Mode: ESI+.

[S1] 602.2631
Top (over 50%):
217.133 [C13H17N2O+]	360.190	487.199	602.263 [C29H40N5O7S+ (precursor)]
High (20 to 50%):
167.081 [C8H11N2O2+]	245.127 [C14H17N2O2+]	340.133	361.195	459.203	488.204
Mid (5 to 20%):
116.070 [C5H10NO2+]	215.084	217.093 [C7H13N4O4+]	218.136	226.120	230.111	243.079	246.128	257.095	263.141	341.133	342.131	362.209	460.209	461.207	516.782	529.747	551.233
What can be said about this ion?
Likely formula C29H39N5O7S ([M+H]+, ion C29H40N5O7S+). Confidence 0.94. Retention time: 4.9 min.
Candidates for C29H39N5O7S [M+H]+, with the chance of each: 0.21 CSCCC(NC(=O)C1CCC(=O)N1)C(=O)N1CCCC1C(=O)NC(Cc1ccccc1)C(=O)N1CCCC1C(=O)O (in silico) | 0.79 not listed

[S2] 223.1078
Top (over 50%):
120.081 [C8H10N+]	166.085 [C9H12NO2+]
High (20 to 50%):
177.102 [C10H13N2O+]
Mid (5 to 20%):
103.055 [C8H7+]	104.059	121.083	131.052	167.090	178.104	213.086	223.106 [C11H15N2O3+ (precursor)]
Low (up to 5%):
93.071 [C7H9+]	107.047	113.028	141.103	141.961	149.059 [C9H9O2+]	165.051	166.062	168.097	171.057	178.081	200.101	203.019	205.098 [C11H13N2O2+]	213.066	214.095	214.136
Annotation?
Level 3: C11H14N2O3 | [M+H]+ | Glycyl-L-phenylalanine or isomer | NCC(=O)NC(Cc1ccccc1)C(=O)O. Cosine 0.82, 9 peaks. Retention time: 1.1 min.

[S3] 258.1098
Top (over 50%):
258.110 [C8H21NO6P+ (precursor)]
High (20 to 50%):
104.107 [C5H14NO+]	125.000 [C2H6O4P+]	184.072 [C5H15NO4P+]
Mid (5 to 20%):
98.985 [H4O4P+]	110.035	130.050 [C5H8NO3+]	130.085 [C6H12NO2+]	148.062	152.052	159.087	185.078	191.023	195.114	199.100	200.053	200.101	210.096	213.125	227.113	240.136	241.116	241.140
Low (up to 5%):
102.052	139.050 [C4H12O3P+]	143.085	170.090	199.031
Annotation?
Composition C8H21NO6P+; not identified further. Confidence 0.97. Retention time: 0.3 min.

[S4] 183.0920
Top (over 50%):
183.092 [C12H11N2+ (precursor)]
Mid (5 to 20%):
115.055 [C9H7+]	168.068
Low (up to 5%):
95.973	112.097	116.058	128.048	128.063	129.071 [C10H9+]	137.116	138.128	140.048 [C10H6N+]	141.057	142.065 [C10H8N+]	143.069	149.049	152.063	154.065 [C11H8N+]	155.161	156.079 [C11H10N+]	163.124	166.063 [C12H8N+]	167.063	169.067	179.221	181.073
Best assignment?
Best structure, with high confidence: Harman, Cc1nccc2c1[nH]c1ccccc12 (C12H10N2, [M+H]+). Confidence 0.90. Retention time: 3.4 min.
Candidates for C12H10N2 [M+H]+, with the chance of each: 0.90 Harman, Cc1nccc2c1[nH]c1ccccc12 | 0.10 not listed

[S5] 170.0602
Top (over 50%):
115.055 [C9H7+]	170.060 [C11H8NO+ (precursor)]
High (20 to 50%):
116.051 [C8H6N+]
Mid (5 to 20%):
97.064	98.098	102.945	107.049	113.013	113.036 [C9H5+]	114.052	117.052	125.051	126.088	127.997	131.003	135.047	135.920	140.049 [C10H6N+]	141.054	141.101	142.064 [C10H8N+]	143.067	143.115	144.081	150.013	159.079	160.083
Best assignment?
Likely formula C11H7NO ([M+H]+, ion C11H8NO+). Confidence 0.92. Retention time: 1.2 min.

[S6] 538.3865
Top (over 50%):
184.073	538.384 [C27H57NO7P+ (precursor)]
Mid (5 to 20%):
98.983 [H4O4P+]	104.107 [C5H14NO+]	125.000 [C2H6O4P+]	185.076	199.038	240.093	241.174	258.100	301.927	317.256	322.267	336.796	349.028	351.139	385.786	399.931	430.280	436.274	464.240	482.105	492.270	497.263	507.321	520.364	536.355	536.390
Best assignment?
LPC 19:0, C27H56NO7P, [M+H]+; lysophosphatidylcholine by its class-specific fragments. Retention time: 10.7 min.

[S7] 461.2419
Top (over 50%):
229.154 [C11H21N2O3+]
High (20 to 50%):
205.101
Mid (5 to 20%):
157.097 [C7H13N2O2+]	223.150	230.160	231.163	233.094
Low (up to 5%):
114.091	120.080	133.061	136.079	141.061	155.119	164.080	167.085	187.068	330.143	338.179	342.695	343.203	353.107	355.199	373.203	377.163 [C18H25N4O3S+]	412.498	442.189	445.694	461.244 [C20H37N4O6S+ (precursor)]
Annotation?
Likely formula C20H36N4O6S ([M+H]+, ion C20H37N4O6S+). Confidence 0.92. Retention time: 3.6 min.
Candidates for C20H36N4O6S [M+H]+, with the chance of each: 0.13 CCC(C)C(NC(=O)C1CCCN1C(=O)C(CCSC)NC(=O)C(N)C(C)O)C(=O)O (in silico) | 0.06 CSCCC(NC(=O)C(N)C(C)O)C(=O)N1CCCC1C(=O)NC(CC(C)C)C(=O)O (in silico) | 0.81 not listed

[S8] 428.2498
Top (over 50%):
244.129 [C10H18N3O4+]
Mid (5 to 20%):
130.051 [C5H8NO3+]	147.076 [C5H11N2O3+]	245.131	428.247 [C19H34N5O6+ (precursor)]
Low (up to 5%):
148.080	157.132	227.102 [C10H15N2O4+]	246.134	329.178	342.174
Annotation?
Likely formula C19H33N5O6 ([M+H]+, ion C19H34N5O6+). Confidence 0.97. Retention time: 1.3 min.
Candidates for C19H33N5O6 [M+H]+, with the chance of each: 0.13 CCC(C)C(NC(=O)C(C)N)C(=O)N1CCCC1C(=O)NC(CCC(N)=O)C(=O)O (in silico) | 0.08 CC(C)CC(NC(=O)C(C)N)C(=O)N1CCCC1C(=O)NC(CCC(N)=O)C(=O)O (in silico) | 0.79 not listed

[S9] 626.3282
Top (over 50%):
183.149 [C10H19N2O+]	188.046 [C9H6N3O2+]	273.133	326.207	623.030
High (20 to 50%):
116.072 [C5H10NO2+]	211.145 [C11H19N2O2+]	301.128	398.181	511.265	624.035	626.320
Mid (5 to 20%):
155.099	166.091	184.151	189.049	199.122 [C13H15N2+]	206.057	212.148	229.156	274.138	302.137	327.214	332.964	399.181	512.267	513.278	541.022
Annotation?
Likely formula C31H43N7O7 ([M+H]+, ion C31H44N7O7+). Confidence 0.95. Retention time: 6.6 min.

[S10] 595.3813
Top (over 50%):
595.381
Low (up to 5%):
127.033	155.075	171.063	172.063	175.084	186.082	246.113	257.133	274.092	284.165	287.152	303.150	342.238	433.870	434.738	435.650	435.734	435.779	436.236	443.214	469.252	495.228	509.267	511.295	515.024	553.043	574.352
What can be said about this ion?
Unassigned. Retention time: 10.1 min.

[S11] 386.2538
Top (over 50%):
350.232 [C20H32NO4+]
High (20 to 50%):
275.200 [C18H27O2+]	322.238 [C19H32NO3+]	351.230	368.241 [C20H34NO5+]
Mid (5 to 20%):
117.073	131.085 [C10H11+]	133.102 [C10H13+]	134.107	145.100 [C11H13+]	147.084	149.097 [C10H13O+]	169.100 [C13H13+]	257.186	276.198 [C17H26NO2+]	304.226 [C19H30NO2+]	332.221 [C20H30NO3+]	369.243	370.245
Low (up to 5%):
109.101 [C8H13+]	125.092	130.077	159.117	173.133 [C13H17+]	198.132	240.185	287.194	323.241
What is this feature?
Likely formula C20H35NO6 ([M+H]+, ion C20H36NO6+). Confidence 0.94. Retention time: 6.4 min.

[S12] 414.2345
Top (over 50%):
244.129 [C10H18N3O4+]
Mid (5 to 20%):
130.051 [C5H8NO3+]	143.117 [C7H15N2O+]	147.077 [C5H11N2O3+]	187.107 [C8H15N2O3+]	245.131	414.232 [C18H32N5O6+ (precursor)]
Low (up to 5%):
115.085	127.083	171.119	226.124	227.100	251.083	267.075	268.159	284.121	286.141	330.116	331.155
What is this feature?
Likely formula C18H31N5O6 ([M+H]+, ion C18H32N5O6+). Confidence 0.95. Retention time: 1.5 min.
Candidates for C18H31N5O6 [M+H]+, with the chance of each: 0.11 CCC(C)C(NC(=O)CN)C(=O)N1CCCC1C(=O)NC(CCC(N)=O)C(=O)O (in silico) | 0.05 CC(C)CC(NC(=O)CN)C(=O)N1CCCC1C(=O)NC(CCC(N)=O)C(=O)O (in silico) | 0.84 not listed

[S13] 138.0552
Top (over 50%):
138.055 [C7H8NO2+ (precursor)]
Mid (5 to 20%):
93.055	94.065 [C6H8N+]	120.044 [C7H6NO+]
Low (up to 5%):
103.024	109.077	111.132	121.034	121.089	121.953	122.023 [C6H4NO2+]	122.089	134.094	136.115
What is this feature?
Composition C7H8NO2+; not identified further. Confidence 0.99. Retention time: 0.9 min.

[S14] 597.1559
Top (over 50%):
136.062	268.104	462.101
High (20 to 50%):
597.158 [C20H26N10O10P+ (precursor)]
Mid (5 to 20%):
97.029 [C5H5O2+]	129.105	189.084	250.091	269.105	317.170	330.059	343.197	348.068	362.693	444.083	463.109
Low (up to 5%):
99.047	137.058	270.109	349.066	363.713	392.168	402.658	420.662	426.716	427.210	507.155	595.266
What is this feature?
Likely formula C20H25N10O10P ([M+H]+, ion C20H26N10O10P+). Confidence 0.94. Retention time: 0.7 min.
Candidates for C20H25N10O10P [M+H]+, with the chance of each: 0.46 Nc1ncnc2c1ncn2C1OC(COP(=O)(O)OC2C(CO)OC(n3cnc4c(N)ncnc43)C2O)C(O)C1O | 0.18 Nc1ncnc2c1ncn2C1OC(COP(=O)(O)OC2C(O)C(CO)OC2n2cnc3c(N)ncnc32)C(O)C1O | 0.03 Nc1ncnc2c1ncn2C1OC(COP(=O)(O)OCC2OC(n3cnc4c(N)ncnc43)C(O)C2O)C(O)C1O | 0.03 Nc1ncnc2c1ncn2C1OC(CO)C(OP(=O)(O)OC2C(CO)OC(n3cnc4c(N)ncnc43)C2O)C1O | 0.30 not listed

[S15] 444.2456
Top (over 50%):
244.129 [C10H18N3O4+]
Mid (5 to 20%):
130.050 [C5H8NO3+]	147.077 [C5H11N2O3+]	173.128 [C8H17N2O2+]	230.113 [C9H16N3O4+]	245.132	444.242 [C19H34N5O7+ (precursor)]
Low (up to 5%):
188.068	201.122	227.102	246.133
Which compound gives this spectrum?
Likely formula C19H33N5O7 ([M+H]+, ion C19H34N5O7+). Confidence 0.98. Retention time: 1.2 min.
Candidates for C19H33N5O7 [M+H]+, with the chance of each: 0.13 CCC(C)C(NC(=O)C(N)CO)C(=O)N1CCCC1C(=O)NC(CCC(N)=O)C(=O)O (in silico) | 0.06 CC(C)CC(NC(=O)C(N)CO)C(=O)N1CCCC1C(=O)NC(CCC(N)=O)C(=O)O (in silico) | 0.81 not listed

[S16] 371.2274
Top (over 50%):
215.138 [C10H19N2O3+]	371.227 [C17H31N4O5+ (precursor)]
High (20 to 50%):
129.102 [C6H13N2O+]	272.158 [C12H22N3O4+]
Mid (5 to 20%):
127.085 [C6H11N2O+]	128.092	155.082 [C7H11N2O2+]	169.130	181.059 [C8H9N2O3+]	216.143	222.121	240.136	254.148 [C12H20N3O3+]	273.165	280.083	325.221 [C16H29N4O3+]	326.214	327.117	353.216 [C17H29N4O4+]	354.197
Low (up to 5%):
121.078 [C7H9N2+]	167.126	171.074	186.118	195.114 [C10H15N2O2+]	223.111	226.099	302.106
What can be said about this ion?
Likely formula C17H30N4O5 ([M+H]+, ion C17H31N4O5+). Confidence 0.92. Retention time: 2.2 min.
Candidates for C17H30N4O5 [M+H]+, with the chance of each: 0.22 CC(C)C(N)C(=O)NCC(=O)N1CCCC1C(=O)NC(C(=O)O)C(C)C (in silico) | 0.78 not listed

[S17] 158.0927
Top (over 50%):
158.091 [C6H12N3O2+ (precursor)]
High (20 to 50%):
110.071 [C5H8N3+]	112.086 [C5H10N3+]
Mid (5 to 20%):
111.073	112.051 [C4H6N3O+]	115.088 [C5H11N2O+]	125.025	129.067 [C5H9N2O2+]	141.065 [C6H9N2O2+]	147.044	156.076
Best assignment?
Likely formula C6H11N3O2 ([M+H]+, ion C6H12N3O2+). Confidence 0.85. Retention time: 0.4 min.
Candidates for C6H11N3O2 [M+H]+, with the chance of each: 0.27 2-(2-aminoethyl)-4,5-dihydro-1H-imidazole-5-carboxylic acid, NCCC1=NCC(C(=O)O)N1 | 0.06 2-amino-3-(2,3-dihydro-1H-imidazol-4-yl)propanoic acid, NC(CC1=CNCN1)C(=O)O | 0.67 not listed

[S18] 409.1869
Top (over 50%):
188.070 [C11H10NO2+]	205.097 [C11H13N2O2+]
High (20 to 50%):
146.060 [C9H8NO+]
Mid (5 to 20%):
144.081 [C10H10N+]	147.063	189.073	206.101
Low (up to 5%):
118.065	132.081	159.092	170.059	190.077
What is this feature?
Composition C22H25N4O4+; not identified further. Confidence 0.99. Retention time: 1.2 min.

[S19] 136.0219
Top (over 50%):
136.021 [C7H6NS+ (precursor)]
High (20 to 50%):
109.009 [C6H5S+]
Low (up to 5%):
99.015	104.030	108.002	110.013	113.034	127.089	134.094
Annotation?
Composition C7H6NS+; not identified further. Confidence 0.98. Retention time: 4.6 min.

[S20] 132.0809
Top (over 50%):
117.056	132.081 [C9H10N+ (precursor)]
High (20 to 50%):
115.052 [C9H7+]	130.065	130.158
Mid (5 to 20%):
89.037 [C7H5+]	103.056 [C8H7+]	116.057	117.088	130.086
Which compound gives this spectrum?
Composition C9H10N+; not identified further. Confidence 1.00. Retention time: 1.2 min.

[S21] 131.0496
Top (over 50%):
103.054 [C8H7+]
Mid (5 to 20%):
102.044	104.058	128.967	131.048 [C9H7O+ (precursor)]
Which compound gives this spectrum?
Composition C9H7O+; not identified further. Confidence 0.99. Retention time: 0.7 min.
Candidates for C9H8O2 [M+H-H2O]+, with the chance of each: 0.20 Cinnamic acid, O=C(O)C=Cc1ccccc1 | 0.80 not listed

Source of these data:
Organism: Streptococcus gordonii
Mass spectrometer: maXis
Sample metadata: material: biofilm extract
Study: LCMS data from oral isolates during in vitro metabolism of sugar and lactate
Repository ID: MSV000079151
